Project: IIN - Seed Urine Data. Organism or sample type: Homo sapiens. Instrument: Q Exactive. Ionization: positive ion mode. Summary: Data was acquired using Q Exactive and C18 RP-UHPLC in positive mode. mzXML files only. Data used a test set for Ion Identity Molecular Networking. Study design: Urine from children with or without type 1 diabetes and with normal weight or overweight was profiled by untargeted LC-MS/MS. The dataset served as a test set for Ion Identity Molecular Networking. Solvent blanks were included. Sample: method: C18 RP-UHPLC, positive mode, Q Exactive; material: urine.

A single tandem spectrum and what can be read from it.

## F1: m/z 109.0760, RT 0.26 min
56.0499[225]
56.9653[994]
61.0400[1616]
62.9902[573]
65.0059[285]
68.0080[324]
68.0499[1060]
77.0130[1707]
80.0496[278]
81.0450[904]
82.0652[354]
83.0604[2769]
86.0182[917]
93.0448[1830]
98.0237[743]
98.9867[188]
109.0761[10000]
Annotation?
The ion is C6H9N2+. Confidence 0.99.
Peak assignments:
  56.0499 C3H6N+
  68.0499 C4H6N+
  80.0496 C5H6N+
  81.0450 C4H5N2+
  82.0652 C5H8N+
  83.0604 C4H7N2+
  93.0448 C5H5N2+
  109.0761 C6H9N2+ precursor
